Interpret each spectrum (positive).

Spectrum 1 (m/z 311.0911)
55.0545/5% C4H7+
83.0855/16%
95.0492/6% C6H7O+
107.0493/8% C7H7O+
109.1012/6%
121.0283/16% C7H5O2+ loss of C11H10O3
121.1012/7%
125.0960/9%
126.0912/18%
127.0950/9%
135.1171/6%
147.0440/12% C9H7O2+ loss of C9H8O3
153.1273/6%
181.1222/7%
193.1221/14%
211.1329/7%
223.0747/24% C15H11O2+ loss of C3H4O3
223.1321/10%
237.0904/19% C16H13O2+ loss of C2H2O3
249.1820/35%
251.0708/100% C16H11O3+ loss of C2H4O2
265.0855/13% C17H13O3+ loss of CH2O2
275.2004/9%
283.0953/6%
293.0803/30% C18H13O4+ loss of H2O
293.1759/28%
293.2100/27%
311.0936/17% precursor
Assignment: The ion is C18H15O5+. Confidence 0.99. RT = 655 s

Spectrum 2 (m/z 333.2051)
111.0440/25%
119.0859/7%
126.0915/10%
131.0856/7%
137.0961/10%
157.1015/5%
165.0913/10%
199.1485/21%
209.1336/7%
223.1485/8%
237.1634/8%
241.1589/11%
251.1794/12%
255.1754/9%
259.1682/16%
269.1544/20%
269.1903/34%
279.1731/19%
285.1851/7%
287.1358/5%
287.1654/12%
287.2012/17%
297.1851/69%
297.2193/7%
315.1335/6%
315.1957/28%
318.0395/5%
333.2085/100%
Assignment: No confident match or formula. RT = 659 s

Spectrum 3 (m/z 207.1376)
93.0697/7% C7H9+ loss of C6H10O2
95.0853/10% C7H11+ loss of C6H8O2
105.0697/8% C8H9+ loss of C5H10O2
107.0852/8% C8H11+ loss of C5H8O2
109.1011/8% C8H13+ loss of C5H6O2
119.0852/15% C9H11+ loss of C4H8O2
121.1008/6% C9H13+ loss of C4H6O2
123.0800/8% C8H11O+ loss of C5H8O
133.1010/5% C10H13+ loss of C3H6O2
135.0804/10% C9H11O+ loss of C4H8O
137.0597/27% C8H9O2+ loss of C5H10
147.0440/10%
147.0802/10% C10H11O+ loss of C3H8O
147.1167/38% C11H15+ loss of C2H4O2
149.0958/5% C10H13O+ loss of C3H6O
151.0750/7% C9H11O2+ loss of C4H8
151.1223/6%
161.0598/5%
161.0958/9% C11H13O+ loss of C2H6O
161.1323/26% C12H17+ loss of CH2O2
165.0918/4% C10H13O2+ loss of C3H6
171.1159/5% C13H15+ loss of 2 H2O
175.0383/18%
179.1063/11% C11H15O2+ loss of C2H4
179.1427/10% C12H19O+ loss of CO
189.0907/4%
189.1273/46% C13H17O+ loss of H2O
207.1377/100% precursor
Assignment: The ion is C13H19O2+. Confidence 1.00. RT = 661 s

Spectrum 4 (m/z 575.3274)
57.0763/3%
73.0285/100% C3H5O2+
87.0439/6% C4H7O2+
89.0597/76% C4H9O2+
92.0786/4%
117.0548/5% C5H9O3+
126.0911/5%
133.0861/46% C6H13O3+
177.1124/11% C8H17O4+
183.8590/3%
186.0689/4%
188.9269/4%
205.1069/5% C9H17O5+
270.3247/4%
386.3185/4%
395.0744/10%
Assignment: Ion C25H51O14+, likely [M+H]+ of C25H50O14; structure open. Likely class: Carboxylic acids and derivatives. Confidence 0.92. RT = 646 s.
Ranked candidates for C25H50O14 [M+H]+: O=COCCOCCOCCOCCOCCOCCOCCOCCOCCOCCOCCOCCO (in silico), p=0.16; O=C(O)CCOCCOCCOCCOCCOCCOCCOCCOCCOCCOCCOCCO, p=0.06; COC(=O)COCCOCCOCCOCCOCCOCCOCCOCCOCCOCCOCCO, p=0.04; something else, p=0.74

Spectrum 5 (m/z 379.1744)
81.0699/3%
95.0856/5% C7H11+
121.1016/3%
167.1062/8% C10H15O2+
213.1635/5% C16H21+ loss of C4H6O7
215.1792/17% C16H23+ loss of C4H4O7
241.1581/7% C17H21O+ loss of C3H6O6
259.1691/30% C17H23O2+ loss of C3H4O5
261.1848/15% C17H25O2+ loss of C3H2O5
269.1535/4%
277.1799/7% C17H25O3+ loss of C3H2O4
287.1638/100% C18H23O3+ loss of C2H4O4
305.1744/31% C18H25O4+ loss of C2H2O3
315.1574/7%
333.1693/57% C19H25O5+ loss of CH2O2
361.1645/44% C20H25O6+ loss of H2O
379.1736/15% precursor
Assignment: Ion C20H27O7+, likely [M+H]+ of C20H26O7; structure open. Confidence 0.86. RT = 649 s.
Ranked candidates for C20H26O7 [M+H]+: gibberellin A17, C=C1CC23CC1(O)CCC2C1(C(=O)O)CCCC(C)(C(=O)O)C1C3C(=O)O, p=0.08; Viburspiran, CCCCCC1C2C(=O)OC(=O)C23CCC12C(=O)OC(=O)C2CC(C)C3O, p=0.08; something else, p=0.84

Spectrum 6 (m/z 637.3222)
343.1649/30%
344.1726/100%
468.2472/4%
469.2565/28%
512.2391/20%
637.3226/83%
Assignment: Unassigned. RT = 651 s

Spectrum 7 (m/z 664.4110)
57.0586/4%
73.0284/100% C3H5O2+
77.1077/5%
87.0446/7% C4H7O2+
89.0596/84% C4H9O2+
117.0546/6% C5H9O3+
117.0916/5% C6H13O2+
131.0710/6% C6H11O3+
133.0858/59% C6H13O3+
163.0151/5%
177.1123/18% C8H17O4+
205.1059/9%
249.1307/5%
261.9824/6%
331.1562/5%
343.1280/6%
345.1122/6%
664.4140/26% precursor
Assignment: Ion C29H62NO15+, likely [M+NH4]+ of C29H58O15; structure open. Confidence 0.95. RT = 653 s.
Ranked candidates for C29H58O15 [M+NH4]+: CCOC(=O)CCOCCOCCOCCOCCOCCOCCOCCOCCOCCOCCOCCOCCO, p=0.14; CC1(C)OCC(COCOCCOCCOCCOCCOCCOCCOCCOCCOCCOCCOCCO)O1, p=0.07; OCCOCCOCCOCCOCCOCCOCCOCCOCCOCCOCCOCCOCCOCC1CO1, p=0.04; something else, p=0.75

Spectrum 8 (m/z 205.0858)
57.0701/3%
80.0697/4%
92.0804/7%
93.0699/3%
95.0491/15% C6H7O+ loss of C6H6O2
99.0440/15% C5H7O2+ loss of C7H6O
107.0858/4% C8H11+ loss of C4H2O3
117.0701/4% C9H9+ loss of C3H4O3
121.0660/4%
121.1010/5% C9H13+ loss of C3O3
125.0604/5% C7H9O2+ loss of C5H4O
131.0854/5% C10H11+ loss of C2H2O3
145.0647/85% C10H9O+ loss of C2H4O2
145.1014/8%
149.0233/24% C8H5O3+ loss of C4H8
155.0700/17% C8H11O3+ loss of C4H2
159.0802/25% C11H11O+ loss of CH2O2
159.1171/9%
163.0750/7% C10H11O2+ loss of C2H2O
163.1119/4%
177.0737/5%
187.0747/66% C12H11O2+ loss of H2O
187.1118/8%
187.1475/10%
188.0711/7%
205.0846/100% precursor
Assignment: The ion is C12H13O3+. Confidence 1.00. RT = 654 s

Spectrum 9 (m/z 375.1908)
84.0807/7% C5H10N+
130.0860/5% C6H12NO2+
144.0809/5% C10H10N+
210.1275/32% C15H16N+ loss of C5H11NO5
267.1490/3%
273.1594/100% C16H21N2O2+ loss of C4H6O3
285.1599/8% C17H21N2O2+ loss of C3H6O3
311.1379/6% C18H19N2O3+ loss of C2H8O2
313.1548/9% C18H21N2O3+ loss of C2H6O2
317.1496/8% C17H21N2O4+ loss of C3H6O
329.1471/11%
331.1648/35% C18H23N2O4+ loss of C2H4O
375.1905/9% precursor
Assignment: Ion C20H27N2O5+, likely [M+H]+ of C20H26N2O5; structure open. Confidence 0.89. RT = 651 s

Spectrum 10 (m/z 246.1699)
71.0858/6% C5H11+ loss of C7H13NO4
84.0764/6%
84.0807/32% C5H10N+ loss of C7H14O4
85.0647/14% C5H9O+ loss of C7H15NO3
91.0544/5% C7H7+ loss of C5H17NO4
94.9189/4%
97.0282/4% C5H5O2+ loss of C7H19NO2
99.0801/6% C6H11O+ loss of C6H13NO3
102.0913/30% C5H12NO+ loss of C7H12O3
148.0967/100% C6H14NO3+ loss of C6H10O
156.9674/4%
187.0859/5%
200.1080/5%
200.1646/49% C11H22NO2+ loss of CH2O2
202.0961/5%
246.1682/24% precursor
Assignment: The ion is C12H24NO4+. Confidence 1.00. RT = 659 s

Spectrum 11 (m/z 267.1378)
107.0491/22% C7H7O+ loss of C11H12O
121.0649/27% C8H9O+ loss of C10H10O
133.0648/26% C9H9O+ loss of C9H10O
135.0806/14% C9H11O+ loss of C9H8O
145.0647/6% C10H9O+ loss of C8H10O
147.0804/52% C10H11O+ loss of C8H8O
173.0961/100% C12H13O+ loss of C6H6O
221.0959/3%
225.0913/4% C15H13O2+ loss of C3H6
239.1066/11% C16H15O2+ loss of C2H4
249.0910/5%
267.1376/40% precursor
Assignment: The ion is C18H19O2+. Confidence 1.00. RT = 645 s.
Ranked candidates: Dienestrol, CC=C(C(=CC)c1ccc(O)cc1)c1ccc(O)cc1 as [M+H]+, p=0.30; conocarpan, CC=Cc1ccc2c(c1)C(C)C(c1ccc(O)cc1)O2 as [M+H]+, p=0.09; CC(O)Cc1ccc2c(c1)C(C)C(c1ccc(O)cc1)O2 as [M+H-H2O]+, p=0.04; something else, p=0.57

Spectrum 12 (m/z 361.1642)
81.0698/5% C6H9+
95.0856/6% C7H11+
121.1008/5% C9H13+
149.0962/4%
167.1069/11% C10H15O2+ loss of C10H10O4
177.0546/4% C10H9O3+ loss of C10H16O3
178.0862/6%
213.1637/9% C16H21+ loss of C4H4O6
215.1794/28% C16H23+ loss of C4H2O6
218.0806/5%
227.1181/5%
231.1011/4% C14H15O3+ loss of C6H10O3
236.0910/6%
241.1581/11% C17H21O+ loss of C3H4O5
255.1127/20%
259.1690/43% C17H23O2+ loss of C3H2O4
261.1846/19% C17H25O2+ loss of C3O4
273.1231/57%
277.1801/8% C17H25O3+ loss of C3O3
283.1071/27%
287.1640/100% C18H23O3+ loss of C2H2O3
297.1206/3%
301.1180/47%
305.1743/26% C18H25O4+ loss of C2O2
315.1305/9%
333.1394/10%
333.1754/29%
343.1283/16%
Assignment: The ion is C20H25O6+. Confidence 0.98. RT = 649 s

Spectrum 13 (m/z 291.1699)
55.0545/7% C4H7+
83.0855/30% C6H11+
126.0913/100% C7H12NO+ loss of C9H11NO2
166.0862/27% C9H12NO2+ loss of C7H11NO
291.1699/31% precursor
Assignment: Tentative composition C16H23N2O3+. Confidence 0.68. RT = 653 s

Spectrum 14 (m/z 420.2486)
55.0544/2% C4H7+
57.0701/4% C4H9+
71.0856/7% C5H11+
72.0808/11% C4H10N+
84.0808/2% C5H10N+
85.1011/3% C6H13+
92.0801/2%
112.1122/4% C7H14N+
126.0913/4% C7H12NO+
149.0226/3% C8H5O3+
168.1021/9% C9H14NO2+
180.1018/3% C10H14NO2+
194.1049/5% C10H14N2O2+•
249.1598/6% C14H21N2O2+ loss of C8H13NO3
259.1813/6% C16H23N2O+ loss of C6H11NO4
277.1552/11% C15H21N2O3+ loss of C7H13NO2
293.1859/2% C16H25N2O3+ loss of C6H9NO2
295.1650/23% C15H23N2O4+ loss of C7H11NO
303.1700/3% C17H23N2O3+ loss of C5H11NO2
307.7942/2%
321.1803/14% C17H25N2O4+ loss of C5H9NO
325.7362/2%
374.2451/6%
402.1598/3%
402.2345/4%
420.2488/100% precursor
Assignment: The ion is C22H34N3O5+. Confidence 0.99. RT = 653 s

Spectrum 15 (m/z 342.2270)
55.0547/5% C4H7+
69.0701/3%
83.0855/9% C6H11+
84.0807/4%
86.0963/26% C5H12N+
92.0803/8%
95.0855/5% C7H11+
105.0703/6% C8H9+
113.0388/3%
119.0856/4%
121.1008/8% C9H13+
126.0913/37% C7H12NO+
127.0946/6%
132.1019/64% C6H14NO2+
147.1168/79% C11H15+ loss of C7H17NO5
149.1327/3%
151.0753/4% C9H11O2+ loss of C9H21NO3
165.1276/26% C11H17O+ loss of C7H15NO4
175.1116/10% C12H15O+ loss of C6H17NO4
178.0858/5% C10H12NO2+ loss of C8H20O3
193.1223/100% C12H17O2+ loss of C6H15NO3
278.2104/5% C17H28NO2+ loss of CH2O2 + H2O
300.0930/3%
306.2054/5% C18H28NO3+ loss of 2 H2O
324.0915/4%
324.1815/6%
324.2166/42% C18H30NO4+ loss of H2O
342.2293/13% precursor
Assignment: Ion C18H32NO5+, likely [M+H]+ of C18H31NO5; structure open. Likely class: Carboxylic acids and derivatives. Confidence 0.93. RT = 651 s

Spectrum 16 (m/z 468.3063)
52.0338/5%
110.0712/20% C5H8N3+
156.0768/78% C6H10N3O2+
343.1637/3%
344.1728/20%
422.3004/3% C23H40N3O4+ loss of CH2O2
450.2959/3% C24H40N3O5+ loss of H2O
468.3067/100% precursor
Assignment: Ion C24H42N3O6+, likely [M+H]+ of C24H41N3O6; structure open. Likely class: Carboxylic acids and derivatives. Confidence 0.92. RT = 660 s

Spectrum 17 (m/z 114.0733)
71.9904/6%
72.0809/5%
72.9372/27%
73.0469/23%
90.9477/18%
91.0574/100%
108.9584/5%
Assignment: No annotation. RT = 646 s

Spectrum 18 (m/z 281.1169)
107.0491/28% C7H7O+ loss of C11H10O2
133.0648/12% C9H9O+ loss of C9H8O2
145.0648/4% C10H9O+ loss of C8H8O2
159.0805/1% C11H11O+ loss of C7H6O2
161.0595/6% C10H9O2+ loss of C8H8O
187.0753/18% C12H11O2+ loss of C6H6O
235.1116/2% C17H15O+ loss of CH2O2
239.1064/5% C16H15O2+ loss of C2H2O
253.1223/1%
263.1064/21% C18H15O2+ loss of H2O
281.1169/100% precursor
Assignment: The ion is C18H17O3+. Confidence 1.00. RT = 647 s

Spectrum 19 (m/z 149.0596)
65.0388/3% C5H5+ loss of C4H4O2
67.0544/1%
79.0543/4% C6H7+ loss of C3H2O2
81.0699/3%
91.0539/2% C7H7+ loss of C2H2O2
93.0698/8% C7H9+ loss of C2O2
103.0543/3% C8H7+ loss of CH2O2
105.0700/1% C8H9+ loss of CO2
107.0491/29% C7H7O+ loss of C2H2O
107.0855/8%
121.0283/12% C7H5O2+ loss of C2H4
121.0391/2%
121.0648/16% C8H9O+ loss of CO
121.1011/5%
124.9410/1%
125.9607/1%
129.0694/1%
131.0495/5% C9H7O+ loss of H2O
131.0855/4%
149.0597/100% precursor
Assignment: The ion is C9H9O2+. Confidence 1.00. RT = 658 s

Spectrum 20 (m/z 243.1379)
81.0699/8% C6H9+ loss of C10H10O2
86.0968/4%
107.0490/9% C7H7O+ loss of C9H12O
123.0442/3%
133.0647/14% C9H9O+ loss of C7H10O
145.0652/17% C10H9O+ loss of C6H10O
147.0806/12% C10H11O+ loss of C6H8O
157.0649/23% C11H9O+ loss of C5H10O
159.0805/24% C11H11O+ loss of C5H8O
169.0645/7% C12H9O+ loss of C4H10O
183.0808/14% C13H11O+ loss of C3H8O
197.0958/6% C14H13O+ loss of C2H6O
197.1320/4%
199.1116/21% C14H15O+ loss of C2H4O
225.0943/4%
225.1272/99% C16H17O+ loss of H2O
225.1495/4%
243.1382/100% precursor
Assignment: The ion is C16H19O2+. Confidence 1.00. RT = 657 s

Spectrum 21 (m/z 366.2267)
81.0699/8% C6H9+
93.0699/4%
95.0856/4%
97.0648/5% C6H9O+
135.1170/5% C10H15+
137.0597/46% C8H9O2+
147.0444/4% C9H7O2+
147.1168/4%
149.1326/7% C11H17+
159.1168/5% C12H15+
165.1273/4%
175.0757/5% C11H11O2+ loss of C9H21NO3
177.1266/7% C12H17O+ loss of C8H15NO4
195.1378/41% C12H19O2+ loss of C8H13NO3
213.1483/34% C12H21O3+ loss of C8H11NO2
303.1594/4%
313.1799/7% C20H25O3+ loss of 2 H2O + NH3
331.1901/43% C20H27O4+ loss of H2O + NH3
348.1797/17%
349.2004/100% C20H29O5+ loss of NH3
366.2289/55% precursor
Assignment: Tentative composition C20H32NO5+. Confidence 0.66. RT = 660 s

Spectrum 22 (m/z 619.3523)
73.0284/100% C3H5O2+
87.0440/8% C4H7O2+
89.0596/60% C4H9O2+
117.0544/5% C5H9O3+
133.0858/44% C6H13O3+
177.1122/10% C8H17O4+
205.1072/5% C9H17O5+
331.1636/6%
Assignment: The ion is C27H55O15+. Confidence 0.94. RT = 652 s

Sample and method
Organism or sample type: Homo sapiens
Method: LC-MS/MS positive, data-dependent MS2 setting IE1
Treatment: vegan diet
Extract: wet
Material: stool
Data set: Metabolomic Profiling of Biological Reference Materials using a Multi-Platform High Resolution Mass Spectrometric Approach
